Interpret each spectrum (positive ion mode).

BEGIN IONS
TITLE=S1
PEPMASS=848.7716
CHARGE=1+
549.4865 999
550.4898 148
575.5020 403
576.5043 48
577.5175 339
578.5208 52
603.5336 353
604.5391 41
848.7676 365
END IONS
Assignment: Peaks explained: 603.5336 C39H71O4+, 577.5175 C37H69O4+, 575.5020 C37H67O4+, 549.4865 C35H65O4+. triacylglycerol; TG 50:2; C53H98O6; [M+NH4]+. RT 4075 s.

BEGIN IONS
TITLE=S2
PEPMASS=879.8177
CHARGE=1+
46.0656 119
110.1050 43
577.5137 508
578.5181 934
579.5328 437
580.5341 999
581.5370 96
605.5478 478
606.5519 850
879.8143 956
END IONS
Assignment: No annotation. RT 4269 s.

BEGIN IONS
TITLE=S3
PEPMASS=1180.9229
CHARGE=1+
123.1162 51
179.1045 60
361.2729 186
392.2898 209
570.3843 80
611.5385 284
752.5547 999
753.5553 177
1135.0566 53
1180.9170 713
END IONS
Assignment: Unknown. RT 3780 s.

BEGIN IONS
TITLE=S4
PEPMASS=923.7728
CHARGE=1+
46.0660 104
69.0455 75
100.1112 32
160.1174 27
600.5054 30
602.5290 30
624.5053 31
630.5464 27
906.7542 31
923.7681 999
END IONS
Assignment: No annotation. RT 3786 s.

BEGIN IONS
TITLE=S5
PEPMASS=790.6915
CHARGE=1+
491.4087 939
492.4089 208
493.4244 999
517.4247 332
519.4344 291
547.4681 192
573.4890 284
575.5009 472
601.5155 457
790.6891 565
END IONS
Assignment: Fragment formulas: 493.4244 C31H57O4+, 491.4087 C31H55O4+. triacylglycerol; TG 46:3; C49H88O6; [M+NH4]+. RT 3797 s.

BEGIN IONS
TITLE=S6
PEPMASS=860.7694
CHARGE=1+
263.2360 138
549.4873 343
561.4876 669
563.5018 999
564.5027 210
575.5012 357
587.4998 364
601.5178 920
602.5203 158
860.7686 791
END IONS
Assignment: Level 3: TG 51:3 | C54H98O6 | [M+NH4]+. RT 3953 s.

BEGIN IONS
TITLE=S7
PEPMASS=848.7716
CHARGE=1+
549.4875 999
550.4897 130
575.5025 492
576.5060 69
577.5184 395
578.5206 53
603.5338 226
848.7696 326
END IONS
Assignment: Fragment formulas: 575.5025 C37H67O4+, 549.4875 C35H65O4+. triacylglycerol; TG 50:2; C53H98O6; [M+NH4]+. RT 4107 s.

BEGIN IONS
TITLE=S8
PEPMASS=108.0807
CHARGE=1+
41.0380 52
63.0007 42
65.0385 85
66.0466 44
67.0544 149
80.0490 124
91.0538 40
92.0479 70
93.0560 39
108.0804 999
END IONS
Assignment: The precursor loses C2H4 (ethylene) to 80.0490, C2H3N (acetonitrile) to 67.0544. [M+H]+ of C7H9N. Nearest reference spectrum 2,6-Dimethylpyridine, Cc1cccc(C)n1; the fit is partial, so an isomer is as likely. RT 3825 s.

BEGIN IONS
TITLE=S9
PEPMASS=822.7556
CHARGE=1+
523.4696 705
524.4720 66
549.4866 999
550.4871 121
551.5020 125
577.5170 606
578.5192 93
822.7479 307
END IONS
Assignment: Fragments: 549.4866 C35H65O4+, 523.4696 C33H63O4+. Lipid: TG 48:1 (C51H96O6, [M+NH4]+). Sum composition; the individual chains are not resolved. RT 3892 s.

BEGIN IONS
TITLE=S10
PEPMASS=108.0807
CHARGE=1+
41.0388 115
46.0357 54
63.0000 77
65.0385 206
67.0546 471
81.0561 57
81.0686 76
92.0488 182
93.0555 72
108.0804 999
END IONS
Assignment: Main product ions: 92.0488 C6H6N+, 67.0546 C5H7+, 65.0385 C5H5+. The ion is C7H10N+. Confidence 1.00. RT 3866 s.

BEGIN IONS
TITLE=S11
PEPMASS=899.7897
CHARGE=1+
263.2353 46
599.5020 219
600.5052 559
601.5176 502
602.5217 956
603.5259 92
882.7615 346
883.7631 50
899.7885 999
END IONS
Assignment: Unassigned. RT 3997 s.

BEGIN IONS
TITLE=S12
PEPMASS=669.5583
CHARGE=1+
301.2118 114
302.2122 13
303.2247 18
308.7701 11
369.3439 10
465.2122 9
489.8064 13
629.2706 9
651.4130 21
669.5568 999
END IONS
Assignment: Unknown. RT 4057 s.

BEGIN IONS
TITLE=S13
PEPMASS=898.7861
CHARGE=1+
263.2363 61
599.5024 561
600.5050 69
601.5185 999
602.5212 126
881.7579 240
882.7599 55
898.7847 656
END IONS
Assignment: Assigned ions: 881.7579 C57H101O6+, 601.5185 C39H69O4+, 599.5024 C39H67O4+. Lipid: TG 54:5 (C57H100O6, [M+NH4]+). RT 3979 s.

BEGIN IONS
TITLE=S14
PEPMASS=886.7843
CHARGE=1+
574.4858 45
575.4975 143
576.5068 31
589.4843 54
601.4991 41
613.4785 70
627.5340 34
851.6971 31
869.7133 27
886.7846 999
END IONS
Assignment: Fragments: 627.5340 C41H71O4+, 589.4843 C37H65O5+. triacylglycerol; TG 53:4; C56H100O6; [M+NH4]+. RT 3775 s.

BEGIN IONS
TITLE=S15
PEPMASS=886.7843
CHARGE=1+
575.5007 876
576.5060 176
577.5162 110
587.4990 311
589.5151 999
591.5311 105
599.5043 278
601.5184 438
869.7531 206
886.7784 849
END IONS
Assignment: Assigned ions: 589.5151 C38H69O4+, 575.5007 C37H67O4+. Level 3: TG 53:4 | C56H100O6 | [M+NH4]+. Only the total of carbons and double bonds is known. RT 4129 s.

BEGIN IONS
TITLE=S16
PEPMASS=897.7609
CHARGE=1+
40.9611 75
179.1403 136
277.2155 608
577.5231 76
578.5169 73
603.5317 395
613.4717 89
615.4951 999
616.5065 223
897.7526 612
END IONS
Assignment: Not annotated. RT 3833 s.

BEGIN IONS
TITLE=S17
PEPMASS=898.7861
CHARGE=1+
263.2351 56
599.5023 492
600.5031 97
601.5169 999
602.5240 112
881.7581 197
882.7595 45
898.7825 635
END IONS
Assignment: Level 3: TG 54:5 | C57H100O6 | [M+NH4]+. RT 3945 s.

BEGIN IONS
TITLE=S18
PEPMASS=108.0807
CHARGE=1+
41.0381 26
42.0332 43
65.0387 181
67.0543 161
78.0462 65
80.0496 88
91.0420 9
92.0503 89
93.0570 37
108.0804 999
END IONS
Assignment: Assigned ions: 80.0496 C5H6N+, 67.0543 C5H7+, 65.0387 C5H5+, 42.0332 C2H4N+. The ion is C7H10N+. Confidence 1.00. RT 3792 s.

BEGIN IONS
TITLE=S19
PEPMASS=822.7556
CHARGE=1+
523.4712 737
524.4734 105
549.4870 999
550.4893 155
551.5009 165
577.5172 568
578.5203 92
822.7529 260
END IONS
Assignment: Assigned ions: 577.5172 C37H69O4+, 551.5009 C35H67O4+, 549.4870 C35H65O4+, 523.4712 C33H63O4+. Lipid: TG 48:1 (C51H96O6, [M+NH4]+). RT 3923 s.

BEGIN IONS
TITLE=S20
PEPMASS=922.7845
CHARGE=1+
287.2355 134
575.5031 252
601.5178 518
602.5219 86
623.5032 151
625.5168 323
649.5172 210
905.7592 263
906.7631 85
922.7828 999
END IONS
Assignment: Fragments: 905.7592 C59H101O6+, 625.5168 C41H69O4+, 601.5178 C39H69O4+, 575.5031 C37H67O4+. Lipid: TG 56:7 (C59H100O6, [M+NH4]+). Sum composition; the individual chains are not resolved. RT 3897 s.

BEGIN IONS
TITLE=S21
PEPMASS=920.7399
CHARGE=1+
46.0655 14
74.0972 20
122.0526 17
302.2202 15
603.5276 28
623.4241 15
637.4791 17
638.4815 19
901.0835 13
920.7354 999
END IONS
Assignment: No confident match or formula. RT 3873 s.

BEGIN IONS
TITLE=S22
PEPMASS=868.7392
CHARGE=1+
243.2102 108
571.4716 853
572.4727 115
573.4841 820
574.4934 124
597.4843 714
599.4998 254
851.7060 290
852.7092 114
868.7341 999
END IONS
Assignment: Peaks explained: 573.4841 C37H65O4+, 571.4716 C37H63O4+. [M+NH4]+ of TG 52:6, C55H94O6 (rule-based lipid annotation). RT 4152 s.

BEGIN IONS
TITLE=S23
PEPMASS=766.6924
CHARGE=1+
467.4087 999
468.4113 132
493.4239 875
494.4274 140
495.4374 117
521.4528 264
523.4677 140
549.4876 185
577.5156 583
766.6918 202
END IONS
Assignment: Assigned ions: 577.5156 C37H69O4+, 493.4239 C31H57O4+, 467.4087 C29H55O4+. Lipid: TG 44:1 (C47H88O6, [M+NH4]+). RT 3978 s.

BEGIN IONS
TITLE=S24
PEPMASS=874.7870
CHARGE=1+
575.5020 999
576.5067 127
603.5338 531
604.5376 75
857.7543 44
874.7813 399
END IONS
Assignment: Lipid: TG 52:3 (C55H100O6, [M+NH4]+). RT 4302 s.

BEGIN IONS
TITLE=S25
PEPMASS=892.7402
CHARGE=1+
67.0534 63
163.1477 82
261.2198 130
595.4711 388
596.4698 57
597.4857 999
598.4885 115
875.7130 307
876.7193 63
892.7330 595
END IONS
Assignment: Peaks explained: 875.7130 C57H95O6+, 597.4857 C39H65O4+, 595.4711 C39H63O4+, 261.2198 C18H29O+, 163.1477 C12H19+, 67.0534 C5H7+. [M+NH4]+ of TG 54:8, C57H94O6 (rule-based lipid annotation). RT 4011 s.

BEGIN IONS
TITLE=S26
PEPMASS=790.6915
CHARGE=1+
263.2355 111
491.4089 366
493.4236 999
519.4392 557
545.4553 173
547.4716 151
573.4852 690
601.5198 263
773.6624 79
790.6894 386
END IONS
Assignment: Fragment formulas: 573.4852 C37H65O4+, 493.4236 C31H57O4+. Lipid: TG 46:3 (C49H88O6, [M+NH4]+). RT 3763 s.

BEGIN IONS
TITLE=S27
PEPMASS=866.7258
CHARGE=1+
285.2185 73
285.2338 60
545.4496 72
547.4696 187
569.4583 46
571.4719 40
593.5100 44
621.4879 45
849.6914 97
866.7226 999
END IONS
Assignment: Main product ions: 849.6914 C55H93O6+, 621.4879 C41H65O4+, 593.5100 C37H69O5+, 571.4719 C37H63O4+, 547.4696 C35H63O4+. Lipid: TG 52:7 (C55H92O6, [M+NH4]+). RT 4003 s.

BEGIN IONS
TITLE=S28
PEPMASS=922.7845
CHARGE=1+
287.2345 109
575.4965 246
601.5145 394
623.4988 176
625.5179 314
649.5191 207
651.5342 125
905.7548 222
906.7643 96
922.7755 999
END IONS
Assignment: Peaks explained: 905.7548 C59H101O6+, 651.5342 C43H71O4+, 649.5191 C43H69O4+, 625.5179 C41H69O4+, 623.4988 C41H67O4+. Level 3: TG 56:7 | C59H100O6 | [M+NH4]+. RT 3860 s.

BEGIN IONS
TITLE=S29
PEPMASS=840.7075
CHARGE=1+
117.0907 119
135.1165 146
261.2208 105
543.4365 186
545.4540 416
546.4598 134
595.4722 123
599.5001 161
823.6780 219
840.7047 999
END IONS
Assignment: Main product ions: 823.6780 C53H91O6+, 599.5001 C39H67O4+, 595.4722 C39H63O4+, 545.4540 C35H61O4+, 135.1165 C10H15+, 117.0907 C6H13O2+. Lipid: TG 50:6 (C53H90O6, [M+NH4]+). Sum composition; the individual chains are not resolved. RT 3794 s.

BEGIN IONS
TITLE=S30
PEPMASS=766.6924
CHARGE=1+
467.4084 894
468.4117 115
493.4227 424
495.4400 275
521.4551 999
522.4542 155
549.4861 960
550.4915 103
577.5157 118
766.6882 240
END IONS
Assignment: Peaks explained: 549.4861 C35H65O4+, 521.4551 C33H61O4+, 467.4084 C29H55O4+. [M+NH4]+ of TG 44:1, C47H88O6 (rule-based lipid annotation). RT 3945 s.

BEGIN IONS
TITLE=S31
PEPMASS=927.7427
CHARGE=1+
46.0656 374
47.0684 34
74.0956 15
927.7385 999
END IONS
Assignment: Unassigned. RT 4121 s.

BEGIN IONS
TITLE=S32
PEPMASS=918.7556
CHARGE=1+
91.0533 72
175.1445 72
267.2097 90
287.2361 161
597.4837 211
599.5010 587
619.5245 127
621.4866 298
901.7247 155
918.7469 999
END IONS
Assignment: Assigned ions: 621.4866 C41H65O4+, 599.5010 C39H67O4+. Lipid: TG 56:9 (C59H96O6, [M+NH4]+). Sum composition; the individual chains are not resolved. RT 4292 s.

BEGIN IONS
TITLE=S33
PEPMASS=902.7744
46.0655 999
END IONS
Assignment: No confident match or formula. RT 3763 s.

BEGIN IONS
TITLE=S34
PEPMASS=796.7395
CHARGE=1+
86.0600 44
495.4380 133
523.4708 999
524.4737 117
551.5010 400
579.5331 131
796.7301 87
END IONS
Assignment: Fragments: 551.5010 C35H67O4+, 523.4708 C33H63O4+, 495.4380 C31H59O4+. [M+NH4]+ of TG 46:0, C49H94O6 (rule-based lipid annotation). Only the total of carbons and double bonds is known. RT 3757 s.

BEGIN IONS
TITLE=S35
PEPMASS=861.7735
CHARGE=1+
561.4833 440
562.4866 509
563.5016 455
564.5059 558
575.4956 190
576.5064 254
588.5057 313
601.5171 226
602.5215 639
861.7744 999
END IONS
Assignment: Unassigned. RT 3933 s.

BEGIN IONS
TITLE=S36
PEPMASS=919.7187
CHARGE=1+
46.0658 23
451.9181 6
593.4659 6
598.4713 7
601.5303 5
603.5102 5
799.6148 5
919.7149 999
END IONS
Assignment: Unknown. RT 4002 s.

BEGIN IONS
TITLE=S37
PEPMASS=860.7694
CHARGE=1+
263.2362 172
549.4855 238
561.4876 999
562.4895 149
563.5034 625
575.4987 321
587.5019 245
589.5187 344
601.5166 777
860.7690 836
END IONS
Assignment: Peaks explained: 601.5166 C39H69O4+, 563.5034 C36H67O4+, 561.4876 C36H65O4+. Lipid: TG 51:3 (C54H98O6, [M+NH4]+). RT 3914 s.

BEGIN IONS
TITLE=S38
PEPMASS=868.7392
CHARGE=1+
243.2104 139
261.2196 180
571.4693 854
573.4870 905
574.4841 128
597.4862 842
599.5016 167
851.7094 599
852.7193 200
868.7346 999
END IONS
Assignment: Peaks explained: 851.7094 C55H95O6+, 599.5016 C39H67O4+, 597.4862 C39H65O4+, 573.4870 C37H65O4+, 571.4693 C37H63O4+, 261.2196 C18H29O+. Level 3: TG 52:6 | C55H94O6 | [M+NH4]+. RT 4191 s.

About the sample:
Organism or sample type: Homo sapiens
Acquired on: 6545 Q-TOF LC/MS
Study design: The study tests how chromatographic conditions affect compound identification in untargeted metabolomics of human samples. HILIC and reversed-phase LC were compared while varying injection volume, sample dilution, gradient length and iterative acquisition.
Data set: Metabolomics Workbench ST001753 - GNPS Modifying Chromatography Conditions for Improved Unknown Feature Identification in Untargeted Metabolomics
